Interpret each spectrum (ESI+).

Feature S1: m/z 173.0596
#1 ion at 91.0542, 4 (C7H7+ (loss of C4H2O2))
#2 ion at 102.0466, 1
#3 ion at 103.0542, 21 (C8H7+ (loss of C3H2O2))
#4 ion at 115.0542, 55 (C9H7+ (loss of C2H2O2))
#5 ion at 116.0575, 3
#6 ion at 117.0699, 70 (C9H9+ (loss of C2O2))
#7 ion at 118.0727, 5
#8 ion at 127.0539, 1
#9 ion at 130.0416, 5
#10 ion at 131.0491, 1
#11 ion at 131.0858, 1
#12 ion at 143.0490, 1
#13 ion at 145.0648, 81 (C10H9O+ (loss of CO))
#14 ion at 145.1013, 3
#15 ion at 146.0684, 6
#16 ion at 149.9415, 1
#17 ion at 155.0603, 10
#18 ion at 158.0729, 1
#19 ion at 161.0595, 3
#20 ion at 173.0598, 100 (precursor)
Interpretation: The ion is C11H9O2+. (p = 1.00). Retention 3.2 min.

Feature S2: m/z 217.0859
#1 ion at 51.9129, 1
#2 ion at 128.0624, 1
#3 ion at 156.0569, 37 (C11H8O+•)
#4 ion at 184.0517, 10 (C12H8O2+•)
#5 ion at 193.1998, 1
#6 ion at 202.0623, 23 (C12H10O3+•)
#7 ion at 203.0660, 1
#8 ion at 217.0861, 100 (precursor)
Interpretation: The ion is C13H13O3+. Possibly formed in the source. (p = 1.00). Retention 3.2 min.

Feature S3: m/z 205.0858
#1 ion at 91.0543, 1 (C7H7+ (loss of C5H6O3))
#2 ion at 103.0542, 11 (C8H7+ (loss of C4H6O3))
#3 ion at 115.0542, 13 (C9H7+ (loss of C3H6O3))
#4 ion at 117.0698, 47 (C9H9+ (loss of C3H4O3))
#5 ion at 130.0413, 4
#6 ion at 131.0492, 1 (C9H7O+ (loss of C3H6O2))
#7 ion at 145.0648, 100 (C10H9O+ (loss of C2H4O2))
#8 ion at 145.1014, 2
#9 ion at 146.0685, 5
#10 ion at 155.0605, 6
#11 ion at 159.1168, 3
#12 ion at 161.0597, 3 (C10H9O2+ (loss of C2H4O))
#13 ion at 173.0597, 83 (C11H9O2+ (loss of CH4O))
#14 ion at 174.0631, 4
#15 ion at 190.0622, 8
#16 ion at 205.0857, 23 (precursor)
Interpretation: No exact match. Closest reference: Sinapyl alcohol, COc1cc(C=CCO)cc(OC)c1O ([M+H-H2O]+ 193.0859), shifted by +12.0000 (+C). Ion formula C12H13O3+. Retention 3.2 min.

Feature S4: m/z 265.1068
#1 ion at 71.0230, 2
#2 ion at 91.0539, 3
#3 ion at 105.0699, 2
#4 ion at 107.0490, 4 (C7H7O+ (loss of C7H10O4))
#5 ion at 117.0699, 18 (C9H9+ (loss of C5H8O5))
#6 ion at 119.0854, 4 (C9H11+ (loss of C5H6O5))
#7 ion at 129.8488, 2
#8 ion at 135.0821, 3
#9 ion at 135.1162, 5 (C10H15+ (loss of C4H2O5))
#10 ion at 145.0649, 45 (C10H9O+ (loss of C4H8O4))
#11 ion at 145.1014, 3
#12 ion at 159.0806, 3
#13 ion at 173.0598, 100 (C11H9O2+ (loss of C3H8O3))
#14 ion at 173.0950, 4
#15 ion at 174.0629, 6
#16 ion at 187.0746, 4
#17 ion at 189.0919, 4
#18 ion at 190.0621, 41 (C11H10O3+•)
#19 ion at 191.0665, 3
#20 ion at 203.0702, 6 (C12H11O3+ (loss of C2H6O2))
#21 ion at 205.0858, 72 (C12H13O3+ (loss of C2H4O2))
#22 ion at 205.1229, 3
#23 ion at 207.1015, 13 (C12H15O3+ (loss of C2H2O2))
#24 ion at 217.0859, 35 (C13H13O3+ (loss of CH4O2))
#25 ion at 247.0975, 3
Interpretation: The ion is C14H17O5+. (p = 1.00). Retention 3.2 min.

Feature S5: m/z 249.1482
#1 ion at 93.0701, 13 (C7H9+ (loss of C8H12O3))
#2 ion at 95.0853, 7 (C7H11+ (loss of C8H10O3))
#3 ion at 109.0645, 16 (C7H9O+ (loss of C8H12O2))
#4 ion at 111.0803, 14 (C7H11O+ (loss of C8H10O2))
#5 ion at 119.0858, 8 (C9H11+ (loss of C6H10O3))
#6 ion at 121.0649, 12 (C8H9O+ (loss of C7H12O2))
#7 ion at 123.0804, 17 (C8H11O+ (loss of C7H10O2))
#8 ion at 131.0858, 7 (C10H11+ (loss of C5H10O3))
#9 ion at 135.0803, 22 (C9H11O+ (loss of C6H10O2))
#10 ion at 139.0755, 6 (C8H11O2+ (loss of C7H10O))
#11 ion at 143.0853, 7 (C11H11+ (loss of C4H10O3))
#12 ion at 145.1017, 7 (C11H13+ (loss of C4H8O3))
#13 ion at 147.1166, 8 (C11H15+ (loss of C4H6O3))
#14 ion at 149.0965, 7 (C10H13O+ (loss of C5H8O2))
#15 ion at 159.0808, 7 (C11H11O+ (loss of C4H10O2))
#16 ion at 161.0965, 6 (C11H13O+ (loss of C4H8O2))
#17 ion at 163.1114, 18 (C11H15O+ (loss of C4H6O2))
#18 ion at 167.1067, 14 (C10H15O2+ (loss of C5H6O))
#19 ion at 171.1166, 14 (C13H15+ (loss of C2H6O3))
#20 ion at 173.0959, 7 (C12H13O+ (loss of C3H8O2))
#21 ion at 187.0755, 6 (C12H11O2+ (loss of C3H10O))
#22 ion at 189.1270, 52 (C13H17O+ (loss of C2H4O2))
#23 ion at 191.1065, 32 (C12H15O2+ (loss of C3H6O))
#24 ion at 207.1378, 15 (C13H19O2+ (loss of C2H2O))
#25 ion at 227.0588, 15
#26 ion at 231.1378, 29 (C15H19O2+ (loss of H2O))
#27 ion at 245.0708, 7
#28 ion at 249.1484, 100 (precursor)
Interpretation: The ion is C15H21O3+. (p = 1.00). Retention 3.2 min.

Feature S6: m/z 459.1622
#1 ion at 166.0870, 1
#2 ion at 203.0690, 1
#3 ion at 217.0479, 5 (C10H10NaO4+)
#4 ion at 232.0706, 100 (C11H13NaO4+•)
#5 ion at 233.0757, 18
#6 ion at 245.0793, 1
#7 ion at 459.1649, 48 (precursor)
Interpretation: Ion C22H28NaO9+, likely [M+Na]+ of C22H28O9; structure open. (p = 0.97). Retention 3.3 min.
Candidates for C22H28O9 [M+Na]+, with the chance of each: COc1cc(C(O)C(CO)Oc2c(OC)cc(C=CCO)cc2OC)cc(OC)c1O 0.49; something else 0.51

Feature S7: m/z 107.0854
#1 ion at 53.0391, 15 (C4H5+ (loss of C4H6))
#2 ion at 55.0184, 3
#3 ion at 65.0389, 9 (C5H5+ (loss of C3H6))
#4 ion at 67.0545, 5 (C5H7+ (loss of C3H4))
#5 ion at 79.0544, 100 (C6H7+ (loss of C2H4))
#6 ion at 80.0576, 4
#7 ion at 91.0542, 65 (C7H7+ (loss of CH4))
#8 ion at 95.0491, 14
#9 ion at 97.0075, 5
#10 ion at 105.0698, 24
#11 ion at 107.0854, 61 (precursor)
Interpretation: The ion is C8H11+. (p = 1.00). Retention 3.3 min.

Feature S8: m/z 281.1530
#1 ion at 91.0543, 1
#2 ion at 105.0698, 2
#3 ion at 107.0491, 100 (C7H7O+ (loss of C12H14O))
#4 ion at 108.0524, 4
#5 ion at 119.0854, 1
#6 ion at 121.0647, 12 (C8H9O+ (loss of C11H12O))
#7 ion at 133.0647, 99 (C9H9O+ (loss of C10H12O))
#8 ion at 134.0681, 5
#9 ion at 135.0801, 1
#10 ion at 145.0647, 5 (C10H9O+ (loss of C9H12O))
#11 ion at 147.0804, 58 (C10H11O+ (loss of C9H10O))
#12 ion at 148.0838, 3
#13 ion at 149.0957, 1
#14 ion at 159.0806, 2
#15 ion at 159.1169, 1
#16 ion at 161.0961, 8 (C11H13O+ (loss of C8H8O))
#17 ion at 169.1015, 1
#18 ion at 173.0963, 5 (C12H13O+ (loss of C7H8O))
#19 ion at 187.1116, 47 (C13H15O+ (loss of C6H6O))
#20 ion at 188.1149, 3
#21 ion at 263.1424, 1
#22 ion at 281.1532, 18 (precursor)
Interpretation: The ion is C19H21O2+. (p = 0.98). Retention 3.3 min.

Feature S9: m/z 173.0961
#1 ion at 67.0545, 1
#2 ion at 79.0543, 4 (C6H7+ (loss of C6H6O))
#3 ion at 91.0543, 3 (C7H7+ (loss of C5H6O))
#4 ion at 103.0539, 1
#5 ion at 105.0696, 2 (C8H9+ (loss of C4H4O))
#6 ion at 107.0087, 1
#7 ion at 107.0491, 13 (C7H7O+ (loss of C5H6))
#8 ion at 115.0544, 1
#9 ion at 117.0697, 6 (C9H9+ (loss of C3H4O))
#10 ion at 119.8361, 1
#11 ion at 129.0697, 1
#12 ion at 131.0493, 7 (C9H7O+ (loss of C3H6))
#13 ion at 131.0851, 3 (C10H11+ (loss of C2H2O))
#14 ion at 132.0570, 3
#15 ion at 133.0641, 1
#16 ion at 144.0569, 10 (C10H8O+•)
#17 ion at 145.0648, 42 (C10H9O+ (loss of C2H4))
#18 ion at 145.1012, 11 (C11H13+ (loss of CO))
#19 ion at 146.0682, 3
#20 ion at 146.1042, 1
#21 ion at 155.0857, 4 (C12H11+ (loss of H2O))
#22 ion at 158.0726, 6 (C11H10O+•)
#23 ion at 173.0960, 100 (precursor)
Interpretation: The ion is C12H13O+. (p = 1.00). Retention 3.3 min.

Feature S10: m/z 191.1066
#1 ion at 67.0545, 2
#2 ion at 81.0702, 2
#3 ion at 91.0543, 9 (C7H7+ (loss of C5H8O2))
#4 ion at 93.0701, 3 (C7H9+ (loss of C5H6O2))
#5 ion at 95.0492, 10 (C6H7O+ (loss of C6H8O))
#6 ion at 97.0645, 3 (C6H9O+ (loss of C6H6O))
#7 ion at 103.0541, 9 (C8H7+ (loss of C4H8O2))
#8 ion at 105.0700, 17 (C8H9+ (loss of C4H6O2))
#9 ion at 107.0491, 10 (C7H7O+ (loss of C5H8O))
#10 ion at 109.0648, 30 (C7H9O+ (loss of C5H6O))
#11 ion at 117.0699, 8 (C9H9+ (loss of C3H6O2))
#12 ion at 119.0854, 10 (C9H11+ (loss of C3H4O2))
#13 ion at 121.0649, 4 (C8H9O+ (loss of C4H6O))
#14 ion at 121.1010, 8 (C9H13+ (loss of C3H2O2))
#15 ion at 131.0492, 12 (C9H7O+ (loss of C3H8O))
#16 ion at 131.0854, 16 (C10H11+ (loss of C2H4O2))
#17 ion at 133.0654, 4 (C9H9O+ (loss of C3H6O))
#18 ion at 133.1012, 4 (C10H13+ (loss of C2H2O2))
#19 ion at 135.1166, 2
#20 ion at 145.0644, 4 (C10H9O+ (loss of C2H6O))
#21 ion at 145.1012, 70 (C11H13+ (loss of CH2O2))
#22 ion at 147.1161, 7 (C11H15+ (loss of CO2))
#23 ion at 149.0957, 4 (C10H13O+ (loss of C2H2O))
#24 ion at 155.0858, 11 (C12H11+ (loss of 2 H2O))
#25 ion at 163.0750, 10 (C10H11O2+ (loss of C2H4))
#26 ion at 163.1119, 21 (C11H15O+ (loss of CO))
#27 ion at 173.0959, 31 (C12H13O+ (loss of H2O))
#28 ion at 191.1066, 100 (precursor)
Interpretation: The ion is C12H15O2+. (p = 1.00). Retention 3.3 min.

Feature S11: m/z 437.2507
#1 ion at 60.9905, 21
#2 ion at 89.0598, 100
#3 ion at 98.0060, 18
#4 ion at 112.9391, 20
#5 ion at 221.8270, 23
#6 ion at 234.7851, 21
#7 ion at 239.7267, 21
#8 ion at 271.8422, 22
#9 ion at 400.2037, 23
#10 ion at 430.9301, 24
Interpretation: No annotation. Retention 3.4 min.

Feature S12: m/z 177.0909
#1 ion at 91.0543, 2
#2 ion at 105.0699, 11 (C8H9+ (loss of C3H4O2))
#3 ion at 106.0415, 4
#4 ion at 107.0491, 11 (C7H7O+ (loss of C4H6O))
#5 ion at 121.0646, 2
#6 ion at 131.0852, 1
#7 ion at 133.0647, 100 (C9H9O+ (loss of C2H4O))
#8 ion at 134.0679, 6
#9 ion at 149.0598, 2
#10 ion at 149.0961, 2
#11 ion at 159.0803, 2
#12 ion at 177.0909, 12 (precursor)
Interpretation: The ion is C11H13O2+. (p = 1.00). Retention 3.4 min.

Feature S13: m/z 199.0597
#1 ion at 53.0389, 2 (C4H5+ (loss of C5H6O5))
#2 ion at 67.0546, 2 (C5H7+ (loss of C4H4O5))
#3 ion at 74.0966, 7
#4 ion at 91.0541, 6
#5 ion at 95.0490, 19 (C6H7O+ (loss of C3H4O4))
#6 ion at 123.0438, 11 (C7H7O2+ (loss of C2H4O3))
#7 ion at 125.0235, 2 (C6H5O3+ (loss of C3H6O2))
#8 ion at 140.0466, 100 (C7H8O3+•)
#9 ion at 141.0494, 2
#10 ion at 147.0916, 2
#11 ion at 151.1686, 1
#12 ion at 155.0702, 19 (C8H11O3+ (loss of CO2))
#13 ion at 157.1015, 2
#14 ion at 167.0342, 2 (C8H7O4+ (loss of CH4O))
#15 ion at 178.1798, 1
#16 ion at 181.0485, 4 (C9H9O4+ (loss of H2O))
Interpretation: Neutral formula C9H10O5 ([M+H]+); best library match Syringic acid, SMILES COc1cc(C(=O)O)cc(OC)c1O. (Benzenoids / Benzene and substituted derivatives). Retention 3.4 min.

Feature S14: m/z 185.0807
#1 ion at 73.1081, 2
#2 ion at 83.1019, 2
#3 ion at 84.9396, 2
#4 ion at 84.9597, 3
#5 ion at 95.0493, 2
#6 ion at 110.0362, 3
#7 ion at 121.0247, 2
#8 ion at 125.0597, 46 (C7H9O2+ (loss of C2H4O2))
#9 ion at 139.0760, 2
#10 ion at 153.0545, 100 (C8H9O3+ (loss of CH4O))
#11 ion at 154.0625, 35 (C8H10O3+•)
#12 ion at 157.1014, 2
#13 ion at 170.0573, 7
#14 ion at 185.0809, 40 (precursor)
Interpretation: Neutral formula C9H12O4 ([M+H]+); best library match 3,4,5-Trimethoxyphenol, SMILES COc1cc(O)cc(OC)c1OC. (Benzenoids > Phenols). Retention 3.4 min.

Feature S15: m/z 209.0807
#1 ion at 69.0338, 10 (C4H5O+ (loss of C7H8O3))
#2 ion at 75.0442, 5 (C3H7O2+ (loss of C8H6O2))
#3 ion at 81.0697, 7 (C6H9+ (loss of C5H4O4))
#4 ion at 91.0543, 12 (C7H7+ (loss of C4H6O4))
#5 ion at 93.0334, 34 (C6H5O+ (loss of C5H8O3))
#6 ion at 93.0697, 22 (C7H9+ (loss of C4H4O4))
#7 ion at 95.0852, 6 (C7H11+ (loss of C4H2O4))
#8 ion at 97.0648, 13 (C6H9O+ (loss of C5H4O3))
#9 ion at 99.0438, 6 (C5H7O2+ (loss of C6H6O2))
#10 ion at 106.0413, 37 (C7H6O+•)
#11 ion at 107.0495, 7 (C7H7O+ (loss of C4H6O3))
#12 ion at 107.0857, 8 (C8H11+ (loss of C3H2O4))
#13 ion at 110.8777, 6
#14 ion at 121.0646, 46 (C8H9O+ (loss of C3H4O3))
#15 ion at 123.0807, 7 (C8H11O+ (loss of C3H2O3))
#16 ion at 125.0595, 50 (C7H9O2+ (loss of C4H4O2))
#17 ion at 146.8528, 5
#18 ion at 149.0597, 100 (C9H9O2+ (loss of C2H4O2))
#19 ion at 149.0964, 13
#20 ion at 151.0747, 5 (C9H11O2+ (loss of C2H2O2))
#21 ion at 151.1111, 9
#22 ion at 153.0909, 11 (C9H13O2+ (loss of C2O2))
#23 ion at 163.1111, 10
#24 ion at 167.0690, 6
#25 ion at 177.0543, 26 (C10H9O3+ (loss of CH4O))
#26 ion at 181.0851, 9 (C10H13O3+ (loss of CO))
#27 ion at 191.1063, 8
#28 ion at 209.0804, 34 (precursor)
Interpretation: The ion is C11H13O4+. (p = 1.00). Retention 3.4 min.

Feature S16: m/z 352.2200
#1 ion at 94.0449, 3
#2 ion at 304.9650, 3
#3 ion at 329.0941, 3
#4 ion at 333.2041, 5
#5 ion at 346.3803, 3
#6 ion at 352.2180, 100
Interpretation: Unknown. Retention 3.5 min.

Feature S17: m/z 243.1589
#1 ion at 50.9125, 2
#2 ion at 50.9157, 2
#3 ion at 55.0547, 3
#4 ion at 57.0339, 14 (C3H5O+ (loss of C10H18O3))
#5 ion at 59.0496, 9 (C3H7O+ (loss of C10H16O3))
#6 ion at 67.0545, 14 (C5H7+ (loss of C8H16O4))
#7 ion at 71.0493, 3
#8 ion at 81.0700, 51 (C6H9+ (loss of C7H14O4))
#9 ion at 82.0735, 2
#10 ion at 83.0856, 24 (C6H11+ (loss of C7H12O4))
#11 ion at 85.0652, 3
#12 ion at 91.0543, 3
#13 ion at 93.0700, 13 (C7H9+ (loss of C6H14O4))
#14 ion at 95.0858, 4
#15 ion at 97.1012, 8 (C7H13+ (loss of C6H10O4))
#16 ion at 105.0698, 4
#17 ion at 107.0850, 4 (C8H11+ (loss of C5H12O4))
#18 ion at 109.1011, 4 (C8H13+ (loss of C5H10O4))
#19 ion at 111.0804, 4 (C7H11O+ (loss of C6H12O3))
#20 ion at 123.1167, 100 (C9H15+ (loss of C4H8O4))
#21 ion at 124.1198, 8
#22 ion at 133.1009, 37 (C10H13+ (loss of C3H10O4))
#23 ion at 141.1269, 2
#24 ion at 151.1114, 4 (C10H15O+ (loss of C3H8O3))
#25 ion at 169.0221, 2
#26 ion at 169.1227, 4 (C10H17O2+ (loss of C3H6O2))
#27 ion at 187.1325, 45 (C10H19O3+ (loss of C3H4O))
#28 ion at 243.1585, 32 (precursor)
Interpretation: Ion C13H23O4+, likely [M+H]+ of C13H22O4; structure open. (p = 0.96). Retention 3.5 min.

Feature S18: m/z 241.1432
#1 ion at 55.0546, 2 (C4H7+ (loss of C9H14O4))
#2 ion at 56.9790, 2
#3 ion at 67.0546, 4 (C5H7+ (loss of C8H14O4))
#4 ion at 69.0702, 14 (C5H9+ (loss of C8H12O4))
#5 ion at 76.0665, 2
#6 ion at 78.0404, 2
#7 ion at 79.0544, 9 (C6H7+ (loss of C7H14O4))
#8 ion at 81.0697, 16 (C6H9+ (loss of C7H12O4))
#9 ion at 83.0495, 2 (C5H7O+ (loss of C8H14O3))
#10 ion at 93.0698, 22 (C7H9+ (loss of C6H12O4))
#11 ion at 95.0855, 11 (C7H11+ (loss of C6H10O4))
#12 ion at 97.0647, 12 (C6H9O+ (loss of C7H12O3))
#13 ion at 97.1012, 8 (C7H13+ (loss of C6H8O4))
#14 ion at 111.1166, 3 (C8H15+ (loss of C5H6O4))
#15 ion at 121.1011, 37 (C9H13+ (loss of C4H8O4))
#16 ion at 132.8644, 2
#17 ion at 139.1116, 41 (C9H15O+ (loss of C4H6O3))
#18 ion at 149.0961, 4 (C10H13O+ (loss of C3H8O3))
#19 ion at 185.1177, 5 (C10H17O3+ (loss of C3H4O))
#20 ion at 203.1273, 30 (C10H19O4+ (loss of C3H2))
#21 ion at 241.1430, 100 (precursor)
Interpretation: The ion is C13H21O4+. (p = 0.99). Retention 3.5 min.

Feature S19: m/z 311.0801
#1 ion at 65.0388, 1 (C5H5+)
#2 ion at 68.0497, 5
#3 ion at 79.0180, 1
#4 ion at 92.0493, 6 (C6H6N+ (piece *c1ccc(N)cc1))
#5 ion at 93.0574, 1
#6 ion at 108.0443, 39 (C6H6NO+)
#7 ion at 110.0598, 2 (C6H8NO+)
#8 ion at 127.0500, 2 (C5H7N2O2+ (loss of C7H8N2O2S))
#9 ion at 154.0614, 3 (C6H8N3O2+ (piece *Nc1cc(OC)nc(OC)n1))
#10 ion at 155.0688, 5
#11 ion at 156.0113, 70 (C6H6NO2S+ (piece *S(=O)(=O)c1ccc(N)cc1))
#12 ion at 156.0767, 89 (C6H10N3O2+ (piece *Nc1cc(OC)nc(OC)n1))
#13 ion at 157.0145, 2
#14 ion at 157.0808, 3
#15 ion at 173.0578, 3
#16 ion at 218.0229, 13 (C6H8N3O4S+ (piece *S(=O)(=O)Nc1cc(OC)nc(OC)n1))
#17 ion at 230.0793, 3
#18 ion at 236.0329, 3
#19 ion at 245.1031, 18 (C12H13N4O2+ (loss of H2O2S))
#20 ion at 246.1062, 2
#21 ion at 311.0802, 100 (precursor)
Interpretation: Neutral formula C12H14N4O4S ([M+H]+); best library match Sulfadimethoxine, SMILES COc1cc(NS(=O)(=O)c2ccc(N)cc2)nc(OC)n1. Belongs to Benzene and substituted derivatives. Retention 3.6 min.

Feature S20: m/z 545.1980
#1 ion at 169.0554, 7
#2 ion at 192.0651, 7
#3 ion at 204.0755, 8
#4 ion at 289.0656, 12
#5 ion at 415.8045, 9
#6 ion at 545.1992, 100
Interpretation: No annotation. Retention 3.7 min.

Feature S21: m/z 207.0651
#1 ion at 77.9288, 5
#2 ion at 91.0543, 26 (C7H7+ (loss of C4H4O4))
#3 ion at 93.0700, 10 (C7H9+ (loss of C4H2O4))
#4 ion at 103.9913, 4
#5 ion at 105.0696, 17 (C8H9+ (loss of C3H2O4))
#6 ion at 107.0855, 6 (C8H11+ (loss of C3O4))
#7 ion at 109.0283, 5 (C6H5O2+ (loss of C5H6O2))
#8 ion at 119.0492, 22 (C8H7O+ (loss of C3H4O3))
#9 ion at 119.0854, 18 (C9H11+ (loss of C2O4))
#10 ion at 121.0282, 5 (C7H5O2+ (loss of C4H6O2))
#11 ion at 121.0648, 9 (C8H9O+ (loss of C3H2O3))
#12 ion at 133.0644, 6 (C9H9O+ (loss of C2H2O3))
#13 ion at 133.1012, 8
#14 ion at 136.0514, 8 (C8H8O2+•)
#15 ion at 143.0849, 5
#16 ion at 147.0443, 23 (C9H7O2+ (loss of C2H4O2))
#17 ion at 147.1168, 6
#18 ion at 149.0597, 5 (C9H9O2+ (loss of C2H2O2))
#19 ion at 149.0960, 10
#20 ion at 151.0756, 24 (C9H11O2+ (loss of C2O2))
#21 ion at 161.0958, 22
#22 ion at 164.0467, 21 (C9H8O3+•)
#23 ion at 179.0700, 27 (C10H11O3+ (loss of CO))
#24 ion at 189.0911, 9
#25 ion at 189.1267, 6
#26 ion at 192.0415, 6 (C10H8O4+•)
#27 ion at 197.0158, 4
#28 ion at 207.0651, 100 (precursor)
Interpretation: The ion is C11H11O4+. (p = 1.00). Retention 3.7 min.

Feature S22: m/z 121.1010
#1 ion at 53.0390, 7 (C4H5+ (loss of C5H8))
#2 ion at 55.0547, 4
#3 ion at 62.9294, 91
#4 ion at 67.0544, 6 (C5H7+ (loss of C4H6))
#5 ion at 70.9419, 19
#6 ion at 79.0544, 34 (C6H7+ (loss of C3H6))
#7 ion at 80.9314, 6
#8 ion at 88.9525, 4
#9 ion at 91.0541, 39 (C7H7+ (loss of C2H6))
#10 ion at 93.0698, 100 (C7H9+ (loss of C2H4))
#11 ion at 95.0492, 5
#12 ion at 97.0075, 15
#13 ion at 103.0537, 6
#14 ion at 103.9552, 26
#15 ion at 105.0698, 30 (C8H9+ (loss of CH4))
#16 ion at 116.9662, 16
#17 ion at 119.0854, 4
#18 ion at 121.1011, 66 (precursor)
Interpretation: The ion is C9H13+. (p = 1.00). Retention 3.7 min.

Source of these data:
Species: Homo sapiens
Instrument: Q Exactive
Method: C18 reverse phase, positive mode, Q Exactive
Extract: ethanol-water (9:1)
Time: visit 2
Material: stool
Treatment: sleep restriction/sleep loss
Project: ONR Primary - Stool
Tags: metabolomics, GNPS, Humans, Sleep
MassIVE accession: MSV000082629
